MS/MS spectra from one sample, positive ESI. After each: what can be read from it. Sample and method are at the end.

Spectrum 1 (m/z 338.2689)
60.045 30 C2H6NO+
67.055 14 C5H7+
69.070 8 C5H9+
79.054 6 C6H7+
81.070 18 C6H9+
83.086 4 C6H11+
91.054 3 C7H7+
93.070 15 C7H9+
95.085 15 C7H11+
107.085 12 C8H11+
109.101 6 C8H13+
119.086 5 C9H11+
121.101 16
123.117 3 C9H15+
131.085 8 C10H11+
135.080 6 C9H11O+
135.117 8 C10H15+
142.159 20 C9H20N+ (C11H16O3 lost)
145.101 4 C11H13+ (C9H23NO3 lost)
149.096 10 C10H13O+ (C10H23NO2 lost)
150.128 4 C10H16N+ (C10H20O3 lost)
152.107 3 C9H14NO+ (C11H22O2 lost)
159.117 3 C12H15+ (C8H21NO3 lost)
163.112 5 C11H15O+ (C9H21NO2 lost)
168.175 10 C11H22N+ (C9H14O3 lost)
177.164 6 C13H21+ (C7H15NO3 lost)
181.122 3 C11H17O2+ (C9H19NO lost)
184.169 3 C11H22NO+ (C9H14O2 lost)
194.190 9 C13H24N+ (C7H12O3 lost)
243.211 4 C18H27+ (C2H9NO3 lost)
261.221 7 C18H29O+ (C2H7NO2 lost)
278.248 25 C18H32NO+ (C2H4O2 lost)
279.232 5 C18H31O2+ (C2H5NO lost)
296.258 44 C18H34NO2+ (C2H2O lost)
320.259 4 C20H34NO2+ (H2O lost)
338.269 100 C20H36NO3+ precursor
ID: The ion is C20H36NO3+. tR 7.0 min.

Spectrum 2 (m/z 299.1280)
103.054 5 C8H7+ (C10H12O4 lost)
131.049 37 C9H7O+ (C9H12O3 lost)
145.101 3 C11H13+ (C7H6O4 lost)
163.039 2
195.065 100 C10H11O4+ (C8H8 lost)
211.148 2
213.076 10
253.195 6
299.128 97 C18H19O4+ precursor
ID: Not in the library, but it fragments like Pinocembrin (O=C1CC(c2ccccc2)Oc2cc(O)cc(O)c21) offset by +42.0470 = +C3H6. That gives C18H18O4 ([M+H]+). The scaffold is a hypothesis. tR 6.7 min.

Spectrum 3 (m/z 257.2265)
57.070 2 C4H9+
67.055 3 C5H7+ (C14H22 lost)
69.070 4 C5H9+ (C14H20 lost)
81.070 10 C6H9+ (C13H20 lost)
83.086 2 C6H11+ (C13H18 lost)
91.054 2 C7H7+ (C12H22 lost)
93.070 5 C7H9+ (C12H20 lost)
95.086 20 C7H11+ (C12H18 lost)
97.101 2 C7H13+ (C12H16 lost)
105.070 8 C8H9+ (C11H20 lost)
107.086 9 C8H11+ (C11H18 lost)
109.101 13 C8H13+ (C11H16 lost)
119.085 9 C9H11+ (C10H18 lost)
121.101 7
123.117 4 C9H15+ (C10H14 lost)
131.085 5 C10H11+ (C9H18 lost)
133.101 9 C10H13+ (C9H16 lost)
135.117 7 C10H15+ (C9H14 lost)
137.132 3 C10H17+ (C9H12 lost)
145.101 8 C11H13+ (C8H16 lost)
147.117 10 C11H15+ (C8H14 lost)
149.133 11 C11H17+ (C8H12 lost)
159.117 9 C12H15+ (C7H14 lost)
161.132 11 C12H17+ (C7H12 lost)
163.148 17 C12H19+ (C7H10 lost)
169.101 3
171.117 4 C13H15+ (C6H14 lost)
173.133 10 C13H17+ (C6H12 lost)
175.148 7 C13H19+ (C6H10 lost)
183.117 2
187.112 4
187.148 11 C14H19+ (C5H10 lost)
201.164 16 C15H21+ (C4H8 lost)
215.180 6 C16H23+ (C3H6 lost)
239.180 5
257.226 100 C19H29+ precursor
ID: The ion is C19H29+. tR 6.7 min.

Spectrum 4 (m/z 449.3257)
55.055 16 C4H7+
67.055 81 C5H7+
69.070 23 C5H9+
71.086 32 C5H11+
79.054 30 C6H7+
81.070 100 C6H9+
83.086 30 C6H11+
91.054 27 C7H7+
93.070 51 C7H9+
95.085 78 C7H11+
97.101 25 C7H13+
99.081 21 C6H11O+
105.070 24 C8H9+
107.086 46 C8H11+
109.065 14 C7H9O+
109.101 52 C8H13+
111.081 21 C7H11O+
119.086 21 C9H11+
121.101 29
123.117 24 C9H15+
125.096 26 C8H13O+
131.086 21 C10H11+
133.102 27 C10H13+
135.080 20 C9H11O+
135.117 23 C10H15+
137.132 14 C10H17+
147.117 23 C11H15+
149.133 18 C11H17+
153.091 16 C9H13O2+
159.117 18 C12H15+
161.132 16 C12H17+
163.112 14 C11H15O+
165.127 21 C11H17O+
413.306 20 C27H41O3+ (2 H2O lost)
431.316 44 C27H43O4+ (H2O lost)
449.326 66 C27H45O5+ precursor
ID: Best ion formula, uncertain: C27H45O5+. tR 6.8 min.

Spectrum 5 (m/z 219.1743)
55.055 4 C4H7+ (C11H16O lost)
67.055 4 C5H7+ (C10H16O lost)
69.070 2 C5H9+ (C10H14O lost)
71.086 47 C5H11+ (C10H12O lost)
79.054 5 C6H7+ (C9H16O lost)
81.070 10 C6H9+ (C9H14O lost)
83.086 4 C6H11+ (C9H12O lost)
91.054 8 C7H7+ (C8H16O lost)
93.070 7 C7H9+ (C8H14O lost)
95.086 7 C7H11+ (C8H12O lost)
99.080 38 C6H11O+ (C9H12 lost)
105.070 10 C8H9+ (C7H14O lost)
107.085 7 C8H11+ (C7H12O lost)
109.101 5 C8H13+ (C7H10O lost)
117.070 7 C9H9+ (C6H14O lost)
119.086 10 C9H11+ (C6H12O lost)
121.101 16
131.086 10 C10H11+ (C5H12O lost)
133.101 2 C10H13+ (C5H10O lost)
135.080 2 C9H11O+ (C6H12 lost)
135.117 7 C10H15+ (C5H8O lost)
141.127 3 C9H17O+ (C6H6 lost)
145.101 6 C11H13+ (C4H10O lost)
147.117 2
149.096 3 C10H13O+ (C5H10 lost)
149.132 3 C11H17+ (C4H6O lost)
159.117 7 C12H15+ (C3H8O lost)
161.132 2 C12H17+ (C3H6O lost)
163.148 2 C12H19+ (C3H4O lost)
173.132 4 C13H17+ (C2H6O lost)
177.127 2 C12H17O+ (C3H6 lost)
183.117 2
191.179 2 C14H23+ (CO lost)
201.127 3
201.164 7 C15H21+ (H2O lost)
219.174 100 C15H23O+ precursor
ID: The ion is C15H23O+. tR 6.9 min.

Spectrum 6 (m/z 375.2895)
71.086 99 C5H11+
81.070 23 C6H9+
91.054 11 C7H7+
93.070 18 C7H9+
95.086 20 C7H11+
99.042 10
99.080 62 C6H11O+
105.070 16 C8H9+
107.085 15 C8H11+
109.101 11 C8H13+
119.085 10 C9H11+
121.065 9 C8H9O+
121.101 13
123.080 17 C8H11O+
125.096 13 C8H13O+
131.086 14 C10H11+
133.101 9 C10H13+
135.117 12 C10H15+
149.096 10 C10H13O+
151.112 9 C10H15O+
165.127 15 C11H17O+
171.117 14 C13H15+
177.127 18 C12H17O+ (C12H22O2 lost)
185.133 10 C14H17+ (C10H22O3 lost)
231.174 9 C16H23O+ (C8H16O2 lost)
239.088 13
239.126 13
241.195 14 C18H25+ (C6H14O3 lost)
247.206 51 C17H27O+ (C7H12O2 lost)
259.205 30 C18H27O+ (C6H12O2 lost)
271.096 13
273.221 9 C19H29O+ (C5H10O2 lost)
299.198 15
339.269 11 C24H35O+ (2 H2O lost)
357.278 24 C24H37O2+ (H2O lost)
375.291 100 C24H39O3+ precursor
ID: The ion is C24H39O3+. tR 6.7 min.

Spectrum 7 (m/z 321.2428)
55.018 19
55.055 24 C4H7+
67.055 39 C5H7+
69.070 41 C5H9+
71.086 62 C5H11+
79.054 27 C6H7+
81.070 53 C6H9+
91.054 37 C7H7+
93.070 38 C7H9+
95.049 22
95.086 32 C7H11+
99.080 47 C6H11O+
105.070 26 C8H9+
107.086 25 C8H11+
109.101 17 C8H13+
119.085 30 C9H11+
121.101 29
125.096 25
131.085 23 C10H11+ (C10H22O3 lost)
133.101 23 C10H13+ (C10H20O3 lost)
135.117 15 C10H15+ (C10H18O3 lost)
137.096 14
139.112 17
145.101 30 C11H13+ (C9H20O3 lost)
147.117 25 C11H15+ (C9H18O3 lost)
151.112 28
159.117 13 C12H15+ (C8H18O3 lost)
161.133 13 C12H17+ (C8H16O3 lost)
165.128 15
171.117 33 C13H15+ (C7H18O3 lost)
177.128 14
187.148 27 C14H19+ (C6H14O3 lost)
205.159 41 C14H21O+ (C6H12O2 lost)
285.222 16 C20H29O+ (2 H2O lost)
303.232 53 C20H31O2+ (H2O lost)
321.239 100 C20H33O3+ precursor
ID: C20H32O3, [M+H]+: FA 20:4;O or an isomer (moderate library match). Alternative with the same formula: Grindelic acid. tR 6.8 min.

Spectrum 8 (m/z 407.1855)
71.086 39 C5H11+
99.080 22 C6H11O+
131.049 17 C9H7O+
205.049 9 C11H9O4+
303.123 5 C17H19O5+ (C8H8 lost)
309.112 100 C19H17O4+ (C6H10O lost)
407.182 10 C25H27O5+ precursor
ID: Best ion formula, uncertain: C25H27O5+. tR 6.7 min.

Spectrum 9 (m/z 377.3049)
55.055 17 C4H7+
57.070 23
67.055 15 C5H7+
69.070 14 C5H9+
71.086 34
79.054 12 C6H7+
81.070 19 C6H9+
83.085 11 C6H11+
85.101 10
89.060 14
91.054 15 C7H7+
93.070 10 C7H9+
95.086 23 C7H11+
97.101 21 C7H13+
99.080 18
105.070 14 C8H9+
107.085 12 C8H11+
109.065 14 C7H9O+
109.101 19 C8H13+
119.085 11 C9H11+
121.101 10
123.117 9 C9H15+
125.096 15 C8H13O+
133.086 13
133.101 12 C10H13+
145.101 8 C11H13+
147.116 12 C11H15+
157.101 10 C12H13+
159.117 10 C12H15+
161.133 10
165.127 11 C11H17O+
237.148 9
261.221 14 C18H29O+ (C6H12O2 lost)
293.210 24 C18H29O3+ (C6H12 lost)
359.294 59 C24H39O2+ (H2O lost)
377.306 100 C24H41O3+ precursor
ID: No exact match. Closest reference: FA 18:3;O2 ([M+H-H2O]+ 293.2111), shifted by +84.0939 (+C6H12). That gives C24H41O3+. The formula is firmer than the structure. tR 7.1 min.

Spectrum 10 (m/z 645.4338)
77.014 6
81.070 6 C6H9+
121.101 8
129.879 7
133.101 8 C10H13+
135.116 7 C10H15+
187.110 10
210.924 6
315.195 18 C20H27O3+
317.208 14 C18H30NaO3+
331.189 8 C18H28NaO4+
333.204 78 C18H30NaO4+
335.220 67 C18H32NaO4+
341.192 6 C16H30NaO6+
345.179 44
349.198 8 C18H30NaO5+
351.213 21 C18H32NaO5+
353.229 20 C18H34NaO5+
645.434 100 C36H62NaO8+ precursor
ID: Ion C36H62NaO8+, likely [M+Na]+ of C36H62O8; structure open. tR 7.0 min.

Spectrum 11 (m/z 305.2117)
67.055 38 C5H7+
69.070 18 C5H9+
79.054 26 C6H7+
81.070 50 C6H9+
83.086 15 C6H11+
91.054 13 C7H7+
93.070 54 C7H9+
95.086 47 C7H11+
105.070 16 C8H9+
107.085 34 C8H11+ (C11H18O3 lost)
109.101 25 C8H13+ (C11H16O3 lost)
119.085 29 C9H11+ (C10H18O3 lost)
121.101 100
123.117 12 C9H15+ (C10H14O3 lost)
133.101 36 C10H13+ (C9H16O3 lost)
135.080 12 C9H11O+ (C10H18O2 lost)
135.117 34 C10H15+ (C9H14O3 lost)
145.101 12 C11H13+ (C8H16O3 lost)
147.117 53 C11H15+ (C8H14O3 lost)
149.132 16 C11H17+ (C8H12O3 lost)
161.132 20 C12H17+ (C7H12O3 lost)
163.148 16 C12H19+ (C7H10O3 lost)
171.117 16 C13H15+ (C6H14O3 lost)
175.112 12 C12H15O+ (C7H14O2 lost)
177.164 15
185.132 14 C14H17+ (C5H12O3 lost)
189.127 21 C13H17O+ (C6H12O2 lost)
191.179 14
193.122 17 C12H17O2+ (C7H12O lost)
207.138 39 C13H19O2+ (C6H10O lost)
221.154 32 C14H21O2+ (C5H8O lost)
223.169 11
235.169 14
245.226 26
269.226 12
287.237 24
ID: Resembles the [M+H]+ spectrum of FA 18:4 (m/z 277.2162); the precursor differs by +CO. That gives C19H28O3 ([M+H]+). Treat the relationship as a lead only. tR 6.7 min.

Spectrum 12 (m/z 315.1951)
81.070 4
93.070 3
95.085 4
107.085 5
109.101 6
121.101 3
131.086 6 C10H11+ (C10H16O3 lost)
133.101 6
145.064 3 C10H9O+ (C10H18O2 lost)
145.101 5
147.080 11 C10H11O+ (C10H16O2 lost)
147.117 4
149.096 4
159.117 6
161.096 5
171.080 7 C12H11O+ (C8H16O2 lost)
171.116 4
173.096 3 C12H13O+ (C8H14O2 lost)
173.132 3 C13H17+ (C7H10O3 lost)
175.111 3
179.068 5
187.112 85 C13H15O+ (C7H12O2 lost)
195.117 3
199.112 8 C14H15O+ (C6H12O2 lost)
199.148 4
209.133 6 C16H17+ (C4H10O3 lost)
213.127 11 C15H17O+ (C5H10O2 lost)
213.163 3
227.143 11 C16H19O+ (C4H8O2 lost)
241.196 5
251.179 6 C19H23+ (CH2O2 + H2O lost)
254.166 3
255.211 12
269.190 36 C19H25O+ (CH2O2 lost)
297.184 8
315.195 100 C20H27O3+ precursor
ID: C20H26O3, [M+H]+: 1,4a-dimethyl-9-oxo-7-propan-2-yl-3,4,10,10a-tetrahydro-2H-phenanthrene-1-carboxylic acid or an isomer (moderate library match). CC(C)c1ccc2c(c1)C(=O)CC1C(C)(C(=O)O)CCCC21C. tR 7.1 min.

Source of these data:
Source given for the study: environmental samples
Instrument: Q Exactive
Study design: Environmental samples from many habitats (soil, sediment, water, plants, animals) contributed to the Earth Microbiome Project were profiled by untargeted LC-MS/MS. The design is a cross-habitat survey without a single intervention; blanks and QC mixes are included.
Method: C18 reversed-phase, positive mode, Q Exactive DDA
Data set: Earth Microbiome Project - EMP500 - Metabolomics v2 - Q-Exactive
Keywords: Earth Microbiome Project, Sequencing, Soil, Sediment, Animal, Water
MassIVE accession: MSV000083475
